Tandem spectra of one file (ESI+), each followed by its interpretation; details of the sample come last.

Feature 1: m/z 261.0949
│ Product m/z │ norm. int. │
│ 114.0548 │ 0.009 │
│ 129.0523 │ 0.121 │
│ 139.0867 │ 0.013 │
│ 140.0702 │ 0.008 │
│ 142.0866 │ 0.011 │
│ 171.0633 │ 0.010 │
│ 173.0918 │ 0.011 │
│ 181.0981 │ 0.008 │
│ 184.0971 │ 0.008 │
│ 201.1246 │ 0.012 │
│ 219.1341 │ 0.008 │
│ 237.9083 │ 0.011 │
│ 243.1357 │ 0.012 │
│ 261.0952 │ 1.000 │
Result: C9H18NaO7+; most likely C9H18O7 as [M+Na]+. No structure assigned. Confidence 0.95. RT = 54 s.
Peak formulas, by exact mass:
- m/z 129.0523 C4H10NaO3+
- m/z 171.0633 C6H12NaO4+ (loss of C3H6O3)
- m/z 261.0952 precursor

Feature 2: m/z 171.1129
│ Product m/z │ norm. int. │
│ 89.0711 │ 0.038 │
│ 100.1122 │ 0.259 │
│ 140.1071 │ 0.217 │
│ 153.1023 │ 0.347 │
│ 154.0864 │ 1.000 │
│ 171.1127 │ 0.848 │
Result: Composition C8H15N2O2+; not identified further. Confidence 0.98. RT = 63 s.
Peak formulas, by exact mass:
- m/z 100.1122 C6H14N+ (loss of C2HNO2)
- m/z 153.1023 C8H13N2O+ (loss of H2O)
- m/z 154.0864 C8H12NO2+ (loss of NH3)
- m/z 171.1127 precursor

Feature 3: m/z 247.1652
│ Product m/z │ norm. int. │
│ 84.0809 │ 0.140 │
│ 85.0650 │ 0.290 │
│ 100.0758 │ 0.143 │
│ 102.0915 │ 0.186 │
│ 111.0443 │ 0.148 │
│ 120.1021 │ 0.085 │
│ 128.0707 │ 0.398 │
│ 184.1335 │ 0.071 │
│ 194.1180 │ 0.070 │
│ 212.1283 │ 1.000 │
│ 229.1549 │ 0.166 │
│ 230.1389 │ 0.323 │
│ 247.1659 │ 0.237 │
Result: Composition C11H23N2O4+; not identified further. Confidence 1.00. RT = 66 s.
Peak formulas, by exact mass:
- m/z 84.0809 C5H10N+
- m/z 85.0650 C5H9O+
- m/z 100.0758 C5H10NO+
- m/z 102.0915 C5H12NO+
- m/z 111.0443 C6H7O2+
- m/z 120.1021 C5H14NO2+
- m/z 128.0707 C6H10NO2+
- m/z 184.1335 C10H18NO2+ (loss of CH5NO2)
- m/z 194.1180 C11H16NO2+ (loss of 2 H2O + NH3)
- m/z 212.1283 C11H18NO3+ (loss of H2O + NH3)
- m/z 229.1549 C11H21N2O3+ (loss of H2O)
- m/z 230.1389 C11H20NO4+ (loss of NH3)
- m/z 247.1659 precursor

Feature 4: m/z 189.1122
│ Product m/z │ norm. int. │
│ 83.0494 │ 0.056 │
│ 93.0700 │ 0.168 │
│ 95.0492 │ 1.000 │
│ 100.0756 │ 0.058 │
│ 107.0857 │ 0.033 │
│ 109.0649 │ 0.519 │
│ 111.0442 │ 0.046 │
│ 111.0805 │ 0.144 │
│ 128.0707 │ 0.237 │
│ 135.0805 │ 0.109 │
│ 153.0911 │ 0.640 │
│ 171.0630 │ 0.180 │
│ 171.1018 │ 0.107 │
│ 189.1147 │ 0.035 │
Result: Composition C9H17O4+; not identified further. Confidence 1.00. RT = 71 s.
Peak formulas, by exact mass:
- m/z 83.0494 C5H7O+
- m/z 93.0700 C7H9+ (loss of C2H8O4)
- m/z 95.0492 C6H7O+ (loss of C3H10O3)
- m/z 109.0649 C7H9O+ (loss of C2H8O3)
- m/z 111.0442 C6H7O2+ (loss of C3H10O2)
- m/z 111.0805 C7H11O+ (loss of C2H6O3)
- m/z 135.0805 C9H11O+ (loss of 3 H2O)
- m/z 153.0911 C9H13O2+ (loss of 2 H2O)
- m/z 171.1018 C9H15O3+ (loss of H2O)

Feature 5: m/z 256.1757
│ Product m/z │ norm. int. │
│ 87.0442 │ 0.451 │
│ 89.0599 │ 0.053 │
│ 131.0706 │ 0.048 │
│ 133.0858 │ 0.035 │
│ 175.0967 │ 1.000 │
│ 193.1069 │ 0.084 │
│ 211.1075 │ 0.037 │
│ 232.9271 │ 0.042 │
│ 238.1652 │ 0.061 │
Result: C10H26NO6+; most likely C10H22O6 as [M+NH4]+. No structure assigned. Confidence 0.95. RT = 85 s.
Peak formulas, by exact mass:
- m/z 87.0442 C4H7O2+
- m/z 89.0599 C4H9O2+
- m/z 131.0706 C6H11O3+
- m/z 175.0967 C8H15O4+ (loss of C2H11NO2)
- m/z 193.1069 C8H17O5+ (loss of C2H9NO)
- m/z 238.1652 C10H24NO5+ (loss of H2O)
Chance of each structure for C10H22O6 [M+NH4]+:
- 46% 2-[2-[2-(2,2-dimethoxyethoxy)ethoxy]ethoxy]ethanol, COC(COCCOCCOCCO)OC
- 5% pentaethylene glycol, OCCOCCOCCOCCOCCO
- 5% 2-[2-(2,2-dimethoxyethoxy)ethoxy]-1,1-dimethoxyethane, COC(COCCOCC(OC)OC)OC
- 44% not listed

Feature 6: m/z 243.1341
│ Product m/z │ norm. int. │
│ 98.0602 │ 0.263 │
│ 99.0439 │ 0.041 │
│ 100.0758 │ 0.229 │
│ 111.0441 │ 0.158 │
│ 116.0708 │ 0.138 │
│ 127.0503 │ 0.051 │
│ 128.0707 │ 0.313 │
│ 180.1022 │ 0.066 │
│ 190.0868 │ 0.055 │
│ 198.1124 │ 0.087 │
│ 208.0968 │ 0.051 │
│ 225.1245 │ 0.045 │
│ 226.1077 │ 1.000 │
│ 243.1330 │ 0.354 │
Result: Composition C11H19N2O4+; not identified further. Confidence 1.00. RT = 92 s.
Peak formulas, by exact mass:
- m/z 98.0602 C5H8NO+
- m/z 99.0439 C5H7O2+
- m/z 100.0758 C5H10NO+
- m/z 111.0441 C6H7O2+
- m/z 116.0708 C5H10NO2+
- m/z 127.0503 C5H7N2O2+
- m/z 128.0707 C6H10NO2+
- m/z 180.1022 C10H14NO2+ (loss of CH5NO2)
- m/z 190.0868 C11H12NO2+ (loss of 2 H2O + NH3)
- m/z 198.1124 C10H16NO3+ (loss of CH3NO)
- m/z 208.0968 C11H14NO3+ (loss of H2O + NH3)
- m/z 225.1245 C11H17N2O3+ (loss of H2O)
- m/z 226.1077 C11H16NO4+ (loss of NH3)
- m/z 243.1330 precursor

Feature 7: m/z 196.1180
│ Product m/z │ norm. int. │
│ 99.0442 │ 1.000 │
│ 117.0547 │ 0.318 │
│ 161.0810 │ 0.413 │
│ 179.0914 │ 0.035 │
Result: Composition C7H18NO5+; not identified further. Confidence 0.99. RT = 100 s.
Peak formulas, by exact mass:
- m/z 99.0442 C5H7O2+ (loss of C2H11NO3)
- m/z 117.0547 C5H9O3+ (loss of C2H9NO2)
- m/z 161.0810 C7H13O4+ (loss of H2O + NH3)

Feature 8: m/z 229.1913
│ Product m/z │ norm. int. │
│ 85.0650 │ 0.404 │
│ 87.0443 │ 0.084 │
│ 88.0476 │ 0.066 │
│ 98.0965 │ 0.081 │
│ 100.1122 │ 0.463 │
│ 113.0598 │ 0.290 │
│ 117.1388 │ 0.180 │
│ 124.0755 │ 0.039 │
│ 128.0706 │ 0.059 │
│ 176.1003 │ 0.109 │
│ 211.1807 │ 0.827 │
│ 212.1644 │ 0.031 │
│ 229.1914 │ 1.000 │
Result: C12H25N2O2+; most likely C12H24N2O2 as [M+H]+. No structure assigned. Confidence 0.95. RT = 117 s.
Peak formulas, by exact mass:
- m/z 85.0650 C5H9O+
- m/z 87.0443 C4H7O2+
- m/z 98.0965 C6H12N+
- m/z 100.1122 C6H14N+
- m/z 113.0598 C6H9O2+
- m/z 117.1388 C6H17N2+
- m/z 124.0755 C7H10NO+
- m/z 128.0706 C6H10NO2+
- m/z 211.1807 C12H23N2O+ (loss of H2O)
- m/z 229.1914 precursor
Chance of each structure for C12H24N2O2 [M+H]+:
- 17% CC(=O)CCCC(=O)NCCCCCCN (in silico)
- 83% not listed

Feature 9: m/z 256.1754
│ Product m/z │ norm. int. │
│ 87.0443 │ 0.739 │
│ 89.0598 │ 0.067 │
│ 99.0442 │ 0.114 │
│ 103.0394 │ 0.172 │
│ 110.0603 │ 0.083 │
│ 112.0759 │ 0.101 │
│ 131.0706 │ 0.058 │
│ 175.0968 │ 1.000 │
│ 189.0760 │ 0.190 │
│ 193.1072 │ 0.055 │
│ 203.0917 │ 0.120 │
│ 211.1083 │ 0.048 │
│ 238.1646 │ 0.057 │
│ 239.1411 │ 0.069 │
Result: C10H26NO6+; most likely C10H22O6 as [M+NH4]+. No structure assigned. Confidence 0.91. RT = 123 s.
Peak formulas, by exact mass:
- m/z 87.0443 C4H7O2+
- m/z 89.0598 C4H9O2+
- m/z 99.0442 C5H7O2+
- m/z 103.0394 C4H7O3+
- m/z 131.0706 C6H11O3+
- m/z 175.0968 C8H15O4+ (loss of C2H11NO2)
- m/z 193.1072 C8H17O5+ (loss of C2H9NO)
- m/z 238.1646 C10H24NO5+ (loss of H2O)

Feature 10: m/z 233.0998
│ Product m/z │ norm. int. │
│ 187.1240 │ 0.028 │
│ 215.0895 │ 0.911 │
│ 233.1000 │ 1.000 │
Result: Composition C8H18NaO6+; not identified further. Confidence 0.90. RT = 124 s.
Peak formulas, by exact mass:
- m/z 215.0895 C8H16NaO5+ (loss of H2O)
- m/z 233.1000 precursor

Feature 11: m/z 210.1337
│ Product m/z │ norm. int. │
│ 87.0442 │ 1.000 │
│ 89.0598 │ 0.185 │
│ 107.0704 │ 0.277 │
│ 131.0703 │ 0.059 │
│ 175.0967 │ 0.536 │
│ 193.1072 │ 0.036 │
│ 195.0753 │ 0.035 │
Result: Composition C8H20NO5+; not identified further. Confidence 1.00. RT = 132 s.
Peak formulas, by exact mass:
- m/z 87.0442 C4H7O2+
- m/z 89.0598 C4H9O2+
- m/z 107.0704 C4H11O3+
- m/z 131.0703 C6H11O3+ (loss of C2H9NO2)
- m/z 175.0967 C8H15O4+ (loss of H2O + NH3)

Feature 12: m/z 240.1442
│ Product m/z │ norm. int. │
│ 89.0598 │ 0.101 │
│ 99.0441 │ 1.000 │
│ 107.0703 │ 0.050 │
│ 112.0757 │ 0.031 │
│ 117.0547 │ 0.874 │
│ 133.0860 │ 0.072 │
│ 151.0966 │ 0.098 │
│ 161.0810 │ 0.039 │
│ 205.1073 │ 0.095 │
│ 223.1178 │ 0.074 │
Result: Composition C9H22NO6+; not identified further. Confidence 1.00. RT = 136 s.
Peak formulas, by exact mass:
- m/z 89.0598 C4H9O2+
- m/z 99.0441 C5H7O2+
- m/z 107.0703 C4H11O3+
- m/z 117.0547 C5H9O3+
- m/z 133.0860 C6H13O3+
- m/z 151.0966 C6H15O4+ (loss of C3H7NO2)
- m/z 205.1073 C9H17O5+ (loss of H2O + NH3)
- m/z 223.1178 C9H19O6+ (loss of NH3)

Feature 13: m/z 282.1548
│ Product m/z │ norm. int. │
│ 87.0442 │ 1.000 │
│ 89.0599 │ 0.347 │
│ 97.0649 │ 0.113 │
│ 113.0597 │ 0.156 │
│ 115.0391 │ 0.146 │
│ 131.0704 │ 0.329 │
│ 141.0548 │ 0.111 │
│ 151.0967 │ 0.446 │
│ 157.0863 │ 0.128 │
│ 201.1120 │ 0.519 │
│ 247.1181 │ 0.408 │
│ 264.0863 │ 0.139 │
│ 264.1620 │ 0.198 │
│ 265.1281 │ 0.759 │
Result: C11H24NO7+; most likely C11H20O7 as [M+NH4]+. No structure assigned. Confidence 0.92. RT = 140 s.
Peak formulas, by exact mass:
- m/z 87.0442 C4H7O2+
- m/z 89.0599 C4H9O2+
- m/z 97.0649 C6H9O+
- m/z 113.0597 C6H9O2+
- m/z 115.0391 C5H7O3+
- m/z 131.0704 C6H11O3+
- m/z 141.0548 C7H9O3+
- m/z 151.0967 C6H15O4+
- m/z 157.0863 C8H13O3+
- m/z 201.1120 C10H17O4+ (loss of CH7NO3)
- m/z 247.1181 C11H19O6+ (loss of H2O + NH3)
- m/z 265.1281 C11H21O7+ (loss of NH3)
Chance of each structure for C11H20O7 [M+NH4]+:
- 42% 5-[2-[2-(2-hydroxyethoxy)ethoxy]ethoxy]-5-oxopentanoic acid, O=C(O)CCCC(=O)OCCOCCOCCO
- 58% not listed

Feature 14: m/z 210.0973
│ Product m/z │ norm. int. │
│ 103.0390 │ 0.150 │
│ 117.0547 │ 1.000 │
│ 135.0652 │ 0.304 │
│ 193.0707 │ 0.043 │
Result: C7H16NO6+; most likely C7H12O6 as [M+NH4]+. No structure assigned. Confidence 0.96. RT = 141 s.
Peak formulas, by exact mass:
- m/z 103.0390 C4H7O3+
- m/z 117.0547 C5H9O3+ (loss of C2H7NO3)
- m/z 135.0652 C5H11O4+ (loss of C2H5NO2)
- m/z 193.0707 C7H13O6+ (loss of NH3)

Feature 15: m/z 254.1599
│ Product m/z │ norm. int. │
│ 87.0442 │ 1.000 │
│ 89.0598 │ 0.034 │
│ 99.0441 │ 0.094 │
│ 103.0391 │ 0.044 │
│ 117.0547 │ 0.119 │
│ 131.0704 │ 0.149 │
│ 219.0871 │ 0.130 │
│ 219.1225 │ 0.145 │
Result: C10H24NO6+; most likely C10H20O6 as [M+NH4]+. No structure assigned. Confidence 0.98. RT = 141 s.
Peak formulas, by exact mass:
- m/z 87.0442 C4H7O2+
- m/z 99.0441 C5H7O2+
- m/z 103.0391 C4H7O3+
- m/z 117.0547 C5H9O3+
- m/z 131.0704 C6H11O3+
- m/z 219.1225 C10H19O5+ (loss of H2O + NH3)
Chance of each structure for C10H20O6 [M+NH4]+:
- 5% 1,4,7,10,13-pentaoxacyclopentadecan-2-ol, OC1COCCOCCOCCOCCO1
- 3% methyl 3-[2-[2-(2-hydroxyethoxy)ethoxy]ethoxy]propanoate, COC(=O)CCOCCOCCOCCO
- 3% 2-[2-[2-(2-hydroxyethoxy)ethoxy]ethoxy]ethyl acetate, CC(=O)OCCOCCOCCOCCO (in silico)
- 89% not listed

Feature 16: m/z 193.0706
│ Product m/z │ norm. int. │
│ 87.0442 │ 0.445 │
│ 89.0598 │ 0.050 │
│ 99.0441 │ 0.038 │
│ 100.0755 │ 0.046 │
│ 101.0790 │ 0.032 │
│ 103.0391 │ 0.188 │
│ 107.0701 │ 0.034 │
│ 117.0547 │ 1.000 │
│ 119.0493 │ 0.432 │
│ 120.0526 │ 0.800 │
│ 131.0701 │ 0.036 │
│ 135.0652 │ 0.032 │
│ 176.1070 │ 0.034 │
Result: C7H13O6+; most likely C7H12O6 as [M+H]+. No structure assigned. Confidence 0.94. RT = 142 s.
Peak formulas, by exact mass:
- m/z 87.0442 C4H7O2+
- m/z 89.0598 C4H9O2+
- m/z 103.0391 C4H7O3+ (loss of C3H6O3)
- m/z 117.0547 C5H9O3+ (loss of C2H4O3)

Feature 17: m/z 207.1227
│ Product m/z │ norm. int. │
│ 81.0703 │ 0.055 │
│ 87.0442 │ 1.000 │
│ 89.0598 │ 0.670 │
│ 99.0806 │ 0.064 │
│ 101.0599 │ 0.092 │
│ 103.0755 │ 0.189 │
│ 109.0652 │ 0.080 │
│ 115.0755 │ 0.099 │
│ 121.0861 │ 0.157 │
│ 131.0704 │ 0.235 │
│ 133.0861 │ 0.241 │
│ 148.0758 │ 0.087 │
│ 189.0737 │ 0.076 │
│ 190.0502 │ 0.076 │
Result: Composition C9H19O5+; not identified further. Confidence 1.00. RT = 156 s.
Peak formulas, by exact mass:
- m/z 81.0703 C6H9+
- m/z 87.0442 C4H7O2+
- m/z 89.0598 C4H9O2+
- m/z 99.0806 C6H11O+
- m/z 101.0599 C5H9O2+
- m/z 103.0755 C5H11O2+
- m/z 109.0652 C7H9O+ (loss of C2H10O4)
- m/z 115.0755 C6H11O2+ (loss of C3H8O3)
- m/z 121.0861 C5H13O3+ (loss of C4H6O2)
- m/z 131.0704 C6H11O3+ (loss of C3H8O2)
- m/z 133.0861 C6H13O3+ (loss of C3H6O2)

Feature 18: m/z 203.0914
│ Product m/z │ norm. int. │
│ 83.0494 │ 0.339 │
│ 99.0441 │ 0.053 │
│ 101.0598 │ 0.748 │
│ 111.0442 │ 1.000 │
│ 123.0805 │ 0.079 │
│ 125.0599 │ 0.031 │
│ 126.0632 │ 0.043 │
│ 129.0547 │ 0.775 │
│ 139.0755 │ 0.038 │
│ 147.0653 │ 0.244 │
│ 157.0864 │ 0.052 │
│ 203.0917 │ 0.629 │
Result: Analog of adipic acid (O=C(O)CCCCC(=O)O); mass difference +56.0262, +C3H4O. Likely C9H14O5, observed as [M+H]+. The scaffold is a hypothesis. RT = 157 s.
Peak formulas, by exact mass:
- m/z 83.0494 C5H7O+
- m/z 101.0598 C5H9O2+
- m/z 111.0442 C6H7O2+ (loss of C3H8O3)
- m/z 129.0547 C6H9O3+ (loss of C3H6O2)
- m/z 139.0755 C8H11O2+ (loss of CH2O2 + H2O)
- m/z 147.0653 C6H11O4+ (loss of C3H4O)
- m/z 157.0864 C8H13O3+ (loss of CH2O2)
- m/z 203.0917 precursor

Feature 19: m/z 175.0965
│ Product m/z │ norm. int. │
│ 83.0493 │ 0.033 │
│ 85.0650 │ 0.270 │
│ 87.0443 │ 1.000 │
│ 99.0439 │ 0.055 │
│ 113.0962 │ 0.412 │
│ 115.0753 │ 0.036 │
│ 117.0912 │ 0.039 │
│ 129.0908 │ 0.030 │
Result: Composition C8H15O4+; not identified further. Confidence 1.00. RT = 165 s.
Peak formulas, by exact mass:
- m/z 85.0650 C5H9O+ (loss of C3H6O3)
- m/z 87.0443 C4H7O2+ (loss of C4H8O2)
- m/z 99.0439 C5H7O2+ (loss of C3H8O2)
- m/z 113.0962 C7H13O+ (loss of CH2O3)

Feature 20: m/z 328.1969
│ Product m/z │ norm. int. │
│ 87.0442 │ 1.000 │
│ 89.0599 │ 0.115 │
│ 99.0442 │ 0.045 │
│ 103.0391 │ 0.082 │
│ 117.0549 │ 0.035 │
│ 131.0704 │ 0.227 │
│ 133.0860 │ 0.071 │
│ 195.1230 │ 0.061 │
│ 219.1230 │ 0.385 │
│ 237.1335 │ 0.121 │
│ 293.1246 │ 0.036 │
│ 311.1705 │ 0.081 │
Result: C13H30NO8+; most likely C13H26O8 as [M+NH4]+. No structure assigned. Confidence 0.99. RT = 171 s.
Peak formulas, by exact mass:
- m/z 87.0442 C4H7O2+
- m/z 89.0599 C4H9O2+
- m/z 99.0442 C5H7O2+
- m/z 103.0391 C4H7O3+
- m/z 131.0704 C6H11O3+
- m/z 133.0860 C6H13O3+
- m/z 195.1230 C8H19O5+
- m/z 219.1230 C10H19O5+
- m/z 237.1335 C10H21O6+ (loss of C3H9NO2)
- m/z 311.1705 C13H27O8+ (loss of NH3)

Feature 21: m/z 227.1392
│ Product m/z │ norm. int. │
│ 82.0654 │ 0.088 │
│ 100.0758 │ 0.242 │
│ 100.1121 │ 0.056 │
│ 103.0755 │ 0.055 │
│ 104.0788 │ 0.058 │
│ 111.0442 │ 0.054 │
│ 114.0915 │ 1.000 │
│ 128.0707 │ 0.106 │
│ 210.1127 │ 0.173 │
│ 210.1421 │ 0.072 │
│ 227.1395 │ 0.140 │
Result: C11H19N2O3+; most likely C11H18N2O3 as [M+H]+. No structure assigned. Confidence 0.71. RT = 173 s.
Peak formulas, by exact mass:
- m/z 82.0654 C5H8N+
- m/z 100.0758 C5H10NO+
- m/z 100.1121 C6H14N+
- m/z 103.0755 C5H11O2+
- m/z 111.0442 C6H7O2+
- m/z 114.0915 C6H12NO+
- m/z 128.0707 C6H10NO2+ (loss of C5H9NO)
- m/z 210.1127 C11H16NO3+ (loss of NH3)
- m/z 227.1395 precursor

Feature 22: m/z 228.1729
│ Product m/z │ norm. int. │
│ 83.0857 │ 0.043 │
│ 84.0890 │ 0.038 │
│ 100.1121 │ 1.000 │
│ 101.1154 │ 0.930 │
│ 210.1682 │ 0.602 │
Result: Unassigned. RT = 178 s

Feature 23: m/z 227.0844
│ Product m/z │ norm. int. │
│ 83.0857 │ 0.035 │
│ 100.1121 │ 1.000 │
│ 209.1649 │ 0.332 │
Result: Unassigned. RT = 180 s

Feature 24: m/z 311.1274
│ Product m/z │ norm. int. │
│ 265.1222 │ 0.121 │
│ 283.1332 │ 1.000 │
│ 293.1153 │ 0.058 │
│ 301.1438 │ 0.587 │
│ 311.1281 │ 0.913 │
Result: Composition C19H19O4+; not identified further. Confidence 0.98. RT = 180 s.
Peak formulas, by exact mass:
- m/z 265.1222 C18H17O2+ (loss of CH2O2)
- m/z 283.1332 C18H19O3+ (loss of CO)
- m/z 311.1281 precursor

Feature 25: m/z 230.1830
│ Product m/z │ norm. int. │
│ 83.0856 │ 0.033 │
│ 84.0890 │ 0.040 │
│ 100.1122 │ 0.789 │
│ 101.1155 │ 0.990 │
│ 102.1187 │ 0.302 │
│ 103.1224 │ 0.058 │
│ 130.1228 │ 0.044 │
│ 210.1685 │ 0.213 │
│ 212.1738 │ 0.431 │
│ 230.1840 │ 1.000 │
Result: No confident match or formula. RT = 180 s

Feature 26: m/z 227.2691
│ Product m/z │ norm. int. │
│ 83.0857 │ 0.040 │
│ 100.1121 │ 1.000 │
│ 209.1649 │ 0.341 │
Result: No confident match or formula. RT = 182 s

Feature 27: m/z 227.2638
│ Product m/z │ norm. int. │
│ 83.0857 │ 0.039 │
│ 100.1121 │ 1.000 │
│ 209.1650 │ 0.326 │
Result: Unassigned. RT = 182 s

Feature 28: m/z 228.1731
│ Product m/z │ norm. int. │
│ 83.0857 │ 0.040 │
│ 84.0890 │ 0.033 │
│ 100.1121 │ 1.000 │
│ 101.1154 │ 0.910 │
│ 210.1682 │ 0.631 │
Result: No confident match or formula. RT = 184 s

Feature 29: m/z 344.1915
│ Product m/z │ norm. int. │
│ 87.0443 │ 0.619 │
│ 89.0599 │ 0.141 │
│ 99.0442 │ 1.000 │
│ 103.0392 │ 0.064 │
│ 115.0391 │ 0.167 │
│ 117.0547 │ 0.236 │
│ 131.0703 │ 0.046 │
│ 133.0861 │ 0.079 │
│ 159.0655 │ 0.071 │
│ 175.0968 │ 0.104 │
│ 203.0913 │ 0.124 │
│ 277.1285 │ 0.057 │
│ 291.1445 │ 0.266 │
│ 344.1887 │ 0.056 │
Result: Level 4: C13H30NO9+. RT = 189 s.
Peak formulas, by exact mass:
- m/z 87.0443 C4H7O2+
- m/z 89.0599 C4H9O2+
- m/z 99.0442 C5H7O2+
- m/z 103.0392 C4H7O3+
- m/z 115.0391 C5H7O3+
- m/z 117.0547 C5H9O3+
- m/z 131.0703 C6H11O3+
- m/z 133.0861 C6H13O3+
- m/z 159.0655 C7H11O4+
- m/z 175.0968 C8H15O4+
- m/z 277.1285 C12H21O7+ (loss of CH9NO2)
- m/z 291.1445 C13H23O7+ (loss of 2 H2O + NH3)
- m/z 344.1887 precursor

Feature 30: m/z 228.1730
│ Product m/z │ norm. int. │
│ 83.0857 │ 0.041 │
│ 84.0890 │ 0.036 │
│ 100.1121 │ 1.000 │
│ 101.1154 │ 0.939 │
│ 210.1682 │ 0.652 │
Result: Unknown. RT = 191 s

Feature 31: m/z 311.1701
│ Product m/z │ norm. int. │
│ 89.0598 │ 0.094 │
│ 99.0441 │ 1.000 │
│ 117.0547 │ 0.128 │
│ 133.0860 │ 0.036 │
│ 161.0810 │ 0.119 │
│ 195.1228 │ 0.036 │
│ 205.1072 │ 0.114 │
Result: C13H27O8+; most likely C13H26O8 as [M+H]+. No structure assigned. Confidence 0.88. RT = 198 s.
Peak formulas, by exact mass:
- m/z 89.0598 C4H9O2+
- m/z 99.0441 C5H7O2+
- m/z 117.0547 C5H9O3+
- m/z 161.0810 C7H13O4+
- m/z 205.1072 C9H17O5+
Chance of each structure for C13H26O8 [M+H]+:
- 18% O=C(O)CCOCCOCCOCCOCCOCCO
- 8% O=C(CCOCCOCCOCCOCCO)OCCO (in silico)
- 3% O=C(CCOCCOCCOCCO)OCCOCCO (in silico)
- 71% not listed

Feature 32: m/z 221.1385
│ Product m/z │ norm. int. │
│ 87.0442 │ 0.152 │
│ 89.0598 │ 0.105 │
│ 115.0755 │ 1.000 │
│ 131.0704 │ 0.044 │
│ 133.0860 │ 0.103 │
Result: C10H21O5+; most likely C10H20O5 as [M+H]+. No structure assigned. Confidence 0.92. RT = 199 s.
Peak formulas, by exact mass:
- m/z 87.0442 C4H7O2+
- m/z 89.0598 C4H9O2+
- m/z 115.0755 C6H11O2+
- m/z 131.0704 C6H11O3+ (loss of C4H10O2)
- m/z 133.0860 C6H13O3+ (loss of C4H8O2)
Chance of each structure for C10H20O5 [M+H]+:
- 46% 4-[2-[2-(2-hydroxyethoxy)ethoxy]ethoxy]butan-2-one, CC(=O)CCOCCOCCOCCO
- 9% 2-[2-[2-(2-ethenoxyethoxy)ethoxy]ethoxy]ethanol, C=COCCOCCOCCOCCO
- 45% not listed

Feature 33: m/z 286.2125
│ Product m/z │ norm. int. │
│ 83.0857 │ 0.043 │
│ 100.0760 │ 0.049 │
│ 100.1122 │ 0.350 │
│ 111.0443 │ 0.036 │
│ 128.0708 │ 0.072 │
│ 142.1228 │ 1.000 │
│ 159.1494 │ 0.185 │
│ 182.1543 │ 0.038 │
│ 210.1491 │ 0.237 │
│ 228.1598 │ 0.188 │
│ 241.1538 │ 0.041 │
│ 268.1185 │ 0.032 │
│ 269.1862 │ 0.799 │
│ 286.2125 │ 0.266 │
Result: C14H28N3O3+; most likely C14H27N3O3 as [M+H]+. No structure assigned. Confidence 0.84. RT = 200 s.
Peak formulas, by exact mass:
- m/z 83.0857 C6H11+
- m/z 100.0760 C5H10NO+
- m/z 100.1122 C6H14N+
- m/z 128.0708 C6H10NO2+
- m/z 142.1228 C8H16NO+
- m/z 159.1494 C8H19N2O+
- m/z 210.1491 C12H20NO2+ (loss of C2H8N2O)
- m/z 228.1598 C12H22NO3+ (loss of C2H6N2)
- m/z 269.1862 C14H25N2O3+ (loss of NH3)
- m/z 286.2125 precursor
Chance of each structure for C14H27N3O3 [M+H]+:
- 19% CC(=O)NCCCCCCNC(=O)CCCCC(N)=O (in silico)
- 81% not listed

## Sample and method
Source given for the study: environmental samples
Acquired on: Q Exactive
Sample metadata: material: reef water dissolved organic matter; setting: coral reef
Title: Moorea2021 Diel PearlJam Recharge
